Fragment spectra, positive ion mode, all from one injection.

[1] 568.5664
1) 81.0709|2
2) 83.0865|2 <C6H11+>
3) 85.1024|6 <C6H13+>
4) 88.0761|12
5) 89.0602|11
6) 95.0868|5 <C7H11+>
7) 97.1024|2
8) 102.0926|11
9) 129.1384|1
10) 130.1609|2
11) 133.0875|5
12) 177.1141|2
13) 270.3197|2
14) 283.2624|28 <C18H35O2+>
15) 284.2668|7
16) 284.2941|59 <C18H38NO+>
17) 285.2976|15
18) 299.2627|1
19) 302.3070|4 <C18H40NO2+>
20) 311.2611|4 <C19H35O3+>
21) 311.2939|59 <C20H39O2+>
22) 312.2989|10
23) 312.3312|30
24) 313.3346|8
25) 327.3874|1
26) 470.3447|1
27) 535.4809|2
28) 568.5657|100 <C36H74NO3+ (precursor)>
Which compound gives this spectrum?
The ion is C36H74NO3+. Confidence 0.99. Observed at 9.0 min.

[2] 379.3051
1) 83.0867|2 <C6H11+>
2) 85.1018|25 <C6H13+>
3) 89.0602|100 <C4H9O2+>
4) 90.0642|5
5) 133.0858|41 <C6H13O3+>
6) 134.0905|3
7) 177.1150|7
8) 195.1241|3 <C8H19O5+>
9) 239.1525|8
10) 335.2835|4
Best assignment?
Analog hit: Laureth-5 | CCCCCCCCCCCCOCCOCCOCCOCCOCCO | [M+H]+ | delta -28.0313 | -C2H4. Ion C20H43O6+, neutral C20H42O6. Likely change: C2H4 fewer (chain two carbons shorter). Treat the relationship as a lead only. Observed at 6.1 min.

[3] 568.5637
1) 83.0868|3 <C6H11+>
2) 85.1024|6 <C6H13+>
3) 87.0930|2
4) 88.0761|10
5) 89.0610|14
6) 95.0865|2
7) 97.1023|3 <C7H13+>
8) 102.0927|10
9) 109.1023|2
10) 110.0726|2
11) 123.1191|2
12) 130.1605|2
13) 133.0857|10
14) 176.8989|2
15) 226.9612|1
16) 228.0236|2
17) 283.2674|32
18) 284.2676|7
19) 284.2942|61 <C18H38NO+>
20) 285.2979|14
21) 311.2945|53 <C20H39O2+>
22) 312.2992|10
23) 312.3311|35
24) 313.3350|6
25) 317.2470|1
26) 391.2658|1
27) 410.0115|2
28) 568.5657|100 <C36H74NO3+ (precursor)>
Identity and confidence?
The ion is C36H74NO3+. Class: Fatty Acyls. Confidence 0.99. Observed at 9.3 min.

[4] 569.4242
1) 85.1025|18 <C6H13+>
2) 87.0453|4 <C4H7O2+>
3) 89.0601|100 <C4H9O2+>
4) 117.0915|4
5) 133.0858|48 <C6H13O3+>
6) 163.1095|4
7) 177.1138|7 <C8H17O4+>
8) 178.9469|3
9) 286.8327|3
10) 356.3481|4
Which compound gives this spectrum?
The ion is C29H61O10+. This ion alone may not settle the call. Confidence 0.92. Observed at 6.5 min.

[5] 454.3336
1) 85.1017|21 <C6H13+>
2) 89.0601|100 <C4H9O2+>
3) 90.0641|3
4) 133.0859|51 <C6H13O3+>
5) 134.0906|4
6) 140.0694|5
7) 177.1147|18
8) 215.2036|13 <C13H27O2+>
9) 259.2291|4 <C15H31O3+>
10) 283.1749|19 <C12H27O7+>
11) 409.3151|24 <C21H45O7+ (CH3NO lost)>
12) 410.3242|5
13) 413.2727|14
Identity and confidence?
Ion C22H48NO8+, likely [M+NH4]+ of C22H44O8; structure open. Class: Carboxylic acids and derivatives. Confidence 0.95. Observed at 6.4 min.
Candidates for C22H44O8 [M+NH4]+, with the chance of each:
CCCCCCCCCOCCOCCOCCOCCOCCOCCOC=O (in silico) (0.14)
other (0.86)

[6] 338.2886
1) 85.1017|20 <C6H13+>
2) 89.0601|100
3) 90.0645|4
4) 95.0867|3
5) 107.0713|4 <C4H11O3+>
6) 133.0555|3
7) 133.0875|38
8) 134.0899|3
9) 151.0980|5 <C6H15O4+>
10) 177.1143|6
11) 195.1224|37 <C8H19O5+>
12) 212.2272|3
13) 215.2035|4
14) 217.1093|4
15) 321.2625|35 <C17H37O5+ (NH3 lost)>
16) 322.2699|6
What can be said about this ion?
Ion C17H40NO5+, likely [M+NH4]+ of C17H36O5; structure open. Class: Organooxygen compounds. Confidence 0.99. Observed at 5.7 min.
Candidates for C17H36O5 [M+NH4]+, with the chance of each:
2-[2-[2-(2-nonoxyethoxy)ethoxy]ethoxy]ethanol, CCCCCCCCCOCCOCCOCCOCCO (0.34)
2-[2-[2-[2-(7-methyloctoxy)ethoxy]ethoxy]ethoxy]ethanol, CC(C)CCCCCCOCCOCCOCCOCCO (0.06)
other (0.60)

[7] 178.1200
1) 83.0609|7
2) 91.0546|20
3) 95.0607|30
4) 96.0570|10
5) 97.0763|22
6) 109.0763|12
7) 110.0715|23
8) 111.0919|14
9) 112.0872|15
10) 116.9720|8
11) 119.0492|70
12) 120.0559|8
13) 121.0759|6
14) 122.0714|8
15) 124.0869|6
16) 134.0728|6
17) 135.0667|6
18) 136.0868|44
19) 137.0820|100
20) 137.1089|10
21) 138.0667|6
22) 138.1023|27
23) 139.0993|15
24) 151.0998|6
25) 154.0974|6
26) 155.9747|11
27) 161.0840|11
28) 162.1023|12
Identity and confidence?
Not annotated. Observed at 8.9 min.

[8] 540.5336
1) 81.0708|2
2) 85.1023|2
3) 88.0762|10 <C4H10NO+>
4) 89.0610|7
5) 95.0869|2
6) 102.0927|11 <C5H12NO+>
7) 112.9795|1
8) 133.0871|5
9) 138.8514|1
10) 235.2779|1
11) 256.2631|63 <C16H34NO+>
12) 257.2708|12
13) 274.1720|1
14) 274.2778|3 <C16H36NO2+>
15) 283.2626|25 <C18H35O2+>
16) 284.2682|5
17) 284.2993|25
18) 285.3023|3
19) 311.2939|52 <C20H39O2+>
20) 312.2971|12
21) 331.7364|1
22) 362.3473|2
23) 453.9139|1
24) 540.5346|100 <C34H70NO3+ (precursor)>
Annotation?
The ion is C34H70NO3+. Confidence 0.99. Observed at 8.1 min.

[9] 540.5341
1) 83.0868|3
2) 85.0772|2
3) 85.1023|3 <C6H13+>
4) 88.0761|13 <C4H10NO+>
5) 89.0601|11
6) 95.0867|2
7) 97.1023|2
8) 102.0927|10 <C5H12NO+>
9) 109.1025|3
10) 112.9621|2
11) 126.1034|3
12) 130.1600|2
13) 133.0871|4
14) 175.0175|8
15) 199.8579|2
16) 200.2391|2
17) 256.2387|5
18) 256.2631|70 <C16H34NO+>
19) 257.2665|14
20) 274.2764|5 <C16H36NO2+>
21) 283.2627|27 <C18H35O2+>
22) 284.2676|6
23) 284.2941|28 <C18H38NO+>
24) 285.3008|5
25) 311.2614|4
26) 311.2936|58 <C20H39O2+>
27) 312.2980|16
28) 540.5341|100 <C34H70NO3+ (precursor)>
What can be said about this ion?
The ion is C34H70NO3+. Confidence 0.99. Observed at 8.9 min.

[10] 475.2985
1) 200.2401|16
2) 251.0213|5
3) 251.0464|97 <C12H12O4P+>
4) 252.0497|12
5) 307.1090|80 <C16H20O4P+>
6) 308.1123|14
7) 363.1714|100 <C20H28O4P+>
8) 364.1748|27
9) 419.2344|14 <C24H36O4P+ (C4H8 lost)>
10) 420.2440|5
What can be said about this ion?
Ion C28H44O4P+, likely [M+H]+ of C28H43O4P; structure open. Class: Organic phosphoric acids and derivatives. Confidence 0.90. Observed at 8.7 min.
Candidates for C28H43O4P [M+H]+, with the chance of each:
bis(2,4-ditert-butylphenyl) hydrogen phosphate, CC(C)(C)c1ccc(OP(=O)(O)Oc2ccc(C(C)(C)C)cc2C(C)(C)C)c(C(C)(C)C)c1 (0.30)
bis(2,6-ditert-butylphenyl) hydrogen phosphate, CC(C)(C)c1cccc(C(C)(C)C)c1OP(=O)(O)Oc1c(C(C)(C)C)cccc1C(C)(C)C (0.07)
CC(C)(C)CC(C)(C)c1ccc(OP(=O)(O)Oc2ccc(C(C)(C)CC(C)(C)C)cc2)cc1 (0.04)
bis(3,5-ditert-butylphenyl) hydrogen phosphate, CC(C)(C)c1cc(OP(=O)(O)Oc2cc(C(C)(C)C)cc(C(C)(C)C)c2)cc(C(C)(C)C)c1 (0.03)
other (0.56)

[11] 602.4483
1) 85.1025|19 <C6H13+>
2) 87.0451|12 <C4H7O2+>
3) 89.0602|100 <C4H9O2+>
4) 90.0642|6
5) 117.0922|6 <C6H13O2+>
6) 131.0713|5 <C6H11O3+>
7) 133.0859|60 <C6H13O3+>
8) 166.1123|3
9) 171.1756|3
10) 177.1144|17 <C8H17O4+>
11) 179.2194|3
12) 215.2022|9 <C13H27O2+>
13) 259.2292|4 <C15H31O3+>
14) 270.3193|13 <C18H40N+>
15) 278.9354|3
16) 344.3495|4
17) 365.3481|3
18) 447.3503|5
19) 524.8850|4
20) 546.1492|4
What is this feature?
Ion C29H64NO11+, likely [M+NH4]+ of C29H60O11; structure open. Class: Organooxygen compounds. Confidence 0.95. Observed at 5.7 min.
Candidates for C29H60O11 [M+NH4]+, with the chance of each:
CCCCCCCCCOCCOCCOCCOCCOCCOCCOCCOCCOCCOCCO (0.49)
other (0.51)

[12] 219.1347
1) 95.0610|45 <C5H7N2+>
2) 97.0774|33 <C5H9N2+>
3) 109.0762|54 <C6H9N2+>
4) 110.0715|80 <C5H8N3+>
5) 111.0919|41 <C6H11N2+>
6) 112.0872|84 <C5H10N3+>
7) 122.0714|26 <C6H8N3+ (C4H7N3 lost)>
8) 124.0870|29 <C6H10N3+ (C4H5N3 lost)>
9) 134.0712|30 <C7H8N3+ (C3H7N3 lost)>
10) 136.0869|92 <C7H10N3+ (C3H5N3 lost)>
11) 137.0820|97 <C6H9N4+ (C4H6N2 lost)>
12) 137.1089|23 <C8H13N2+ (C2H2N4 lost)>
13) 138.1025|44 <C7H12N3+ (C3H3N3 lost)>
14) 149.0820|25 <C7H9N4+ (C3H6N2 lost)>
15) 150.1025|23 <C8H12N3+ (C2H3N3 lost)>
16) 151.0997|36 <C7H11N4+ (C3H4N2 lost)>
17) 161.0841|48 <C8H9N4+ (C2H6N2 lost)>
18) 162.1044|31 <C9H12N3+ (CH3N3 lost)>
19) 163.0998|27 <C8H11N4+ (C2H4N2 lost)>
20) 172.1329|27
21) 175.0978|25 <C9H11N4+ (CH4N2 lost)>
22) 177.1131|92
23) 178.1110|81 <C8H12N5+ (C2H3N lost)>
24) 179.0925|64
25) 179.1287|35 <C9H15N4+ (CN2 lost)>
26) 202.1117|31
27) 203.1284|28
28) 219.1360|100 <C10H15N6+ (precursor)>
Which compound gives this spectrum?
The ion is C10H15N6+. Confidence 0.97. Observed at 10.0 min.

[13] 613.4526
1) 85.1023|7 <C6H13+>
2) 89.0602|100 <C4H9O2+>
3) 107.0719|5 <C4H11O3+>
4) 117.0925|10 <C6H13O2+>
5) 133.0875|42 <C6H13O3+>
6) 177.1143|9 <C8H17O4+>
7) 219.2591|4
8) 259.0166|6
9) 604.8814|5
Best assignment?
Ion C31H65O11+, likely [M+H]+ of C31H64O11; structure open. Confidence 0.91. Observed at 6.5 min.
Candidates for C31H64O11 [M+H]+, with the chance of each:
CCCCCCCCCCCOCCOCCOCCOCCOCCOCCOCCOCCOCCOCCO (0.41)
CCCCCC(CCCCC)OCCOCCOCCOCCOCCOCCOCCOCCOCCOCCO (0.09)
other (0.50)

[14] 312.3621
1) 81.0711|1
2) 83.0866|1 <C6H11+>
3) 86.0974|1 <C5H12N+>
4) 88.1135|5 <C5H14N+>
5) 95.0863|1
6) 102.1287|1
7) 109.1020|1
8) 138.0563|3
9) 192.9126|1
10) 200.2370|14 <C13H30N+>
11) 201.2437|2
12) 220.9077|1
13) 248.9025|1
14) 249.2261|1
15) 268.2991|5 <C18H38N+ (C3H8 lost)>
16) 271.3214|1
17) 277.2198|1
18) 308.9052|2
19) 312.3619|100 <C21H46N+ (precursor)>
What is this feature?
The ion is C21H46N+. Class: Organonitrogen compounds. Confidence 0.93. Observed at 6.1 min.

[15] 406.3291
1) 81.0197|14
2) 81.0710|4 <C6H9+>
3) 85.1025|3
4) 89.0604|5
5) 94.0275|6
6) 95.0867|4 <C7H11+>
7) 126.0639|3
8) 130.1599|3
9) 155.0721|19 <C8H11O3+>
10) 165.0192|3
11) 173.0820|4
12) 204.1858|4
13) 250.1796|6 <C13H25NNaO2+>
14) 274.2143|3
15) 360.3232|85 <C22H43NNaO+ (CH2O2 lost)>
16) 361.2869|5
17) 361.3267|28
18) 389.1864|17
19) 406.3285|100 <C23H45NNaO3+ (precursor)>
What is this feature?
Ion C23H45NNaO3+, likely [M+Na]+ of C23H45NO3; structure open. This ion alone may not settle the call. Confidence 0.92. Observed at 8.4 min.

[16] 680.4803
1) 327.0773|15 <C18H16O4P+>
2) 328.0805|2
3) 383.1400|35 <C22H24O4P+>
4) 384.1434|9
5) 439.2027|62 <C26H32O4P+>
6) 440.2058|20
7) 495.2651|100 <C30H40O4P+>
8) 496.2685|38
9) 497.2710|4
10) 551.3276|52 <C34H48O4P+>
11) 552.3311|25
12) 553.3365|2
13) 607.3903|55 <C38H56O4P+ (C4H11N lost)>
14) 608.3939|27
15) 609.3970|3
16) 663.4526|31 <C42H64O4P+ (NH3 lost)>
17) 664.4561|17 <C41H63NO4P+ (CH4 lost)>
18) 665.4592|3
What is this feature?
The ion is C42H67NO4P+. Class: Organic phosphoric acids and derivatives. Confidence 0.94. Observed at 9.6 min.

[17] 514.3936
1) 85.1025|15 <C6H13+>
2) 89.0602|100 <C4H9O2+>
3) 90.0641|3
4) 117.0924|7 <C6H13O2+>
5) 127.1490|2
6) 133.0859|56 <C6H13O3+>
7) 134.0906|3
8) 171.1755|3
9) 177.1146|21
10) 178.1172|2
11) 215.2035|9 <C13H27O2+>
12) 259.2305|7
13) 371.2305|4
14) 497.3773|8
15) 498.3778|3
What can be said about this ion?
The ion is C25H56NO9+. Class: Organooxygen compounds. Confidence 1.00. Observed at 5.7 min.

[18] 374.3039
1) 81.0710|2 <C6H9+>
2) 88.0479|2
3) 90.9781|10 <C3NaO2+>
4) 95.0868|6 <C7H11+>
5) 97.0658|1 <C6H9O+>
6) 109.1021|3 <C8H13+>
7) 121.1022|2 <C9H13+>
8) 123.1181|2 <C9H15+>
9) 201.1295|3
10) 305.2205|2
11) 311.2568|19
12) 312.2656|7 <C20H35NNa+ (C2H6O2 lost)>
13) 327.2278|11
14) 328.2351|10
15) 335.1521|2
16) 353.1651|2
17) 374.3041|100 <C22H41NNaO2+ (precursor)>
Identity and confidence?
The ion is C22H41NNaO2+. This ion alone may not settle the call. Confidence 0.92. Observed at 7.5 min.

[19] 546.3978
1) 82.9470|5
2) 85.1023|12 <C6H13+>
3) 87.0452|5 <C4H7O2+>
4) 89.0603|100
5) 121.0663|29 <C8H9O+>
6) 133.0876|59
7) 165.0924|13 <C10H13O2+>
8) 177.1136|9
9) 232.8390|5
10) 247.2085|19 <C17H27O+>
11) 291.2363|31
12) 403.2412|6
13) 447.1470|5
14) 529.3884|7
What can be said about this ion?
Ion C29H56NO8+, likely [M+NH4]+ of C29H52O8; structure open. Confidence 0.99. Observed at 6.7 min.
Candidates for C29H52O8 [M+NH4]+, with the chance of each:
CCCCCCCCCc1ccc(OCCOCCOCCOCCOCCOCCOCCO)cc1 (0.49)
CCCCCCC(C)(C)c1ccc(OCCOCCOCCOCCOCCOCCOCCO)cc1 (0.07)
CCCCCCCCCc1ccccc1OCCOCCOCCOCCOCCOCCOCCO (0.06)
other (0.38)

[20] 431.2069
1) 81.0348|2
2) 83.0497|2
3) 105.0713|2
4) 111.0442|6 <C6H7O2+>
5) 129.0562|3
6) 133.0647|100 <C9H9O+>
7) 134.0680|12
8) 151.0774|2
9) 155.0701|16 <C8H11O3+>
10) 173.0806|3
11) 217.1105|3
12) 297.1381|4
Annotation?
The ion is C24H31O7+. This ion alone may not settle the call. Confidence 0.91. Observed at 5.0 min.

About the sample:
Sample origin: Homo sapiens
MS platform: Q Exactive
Study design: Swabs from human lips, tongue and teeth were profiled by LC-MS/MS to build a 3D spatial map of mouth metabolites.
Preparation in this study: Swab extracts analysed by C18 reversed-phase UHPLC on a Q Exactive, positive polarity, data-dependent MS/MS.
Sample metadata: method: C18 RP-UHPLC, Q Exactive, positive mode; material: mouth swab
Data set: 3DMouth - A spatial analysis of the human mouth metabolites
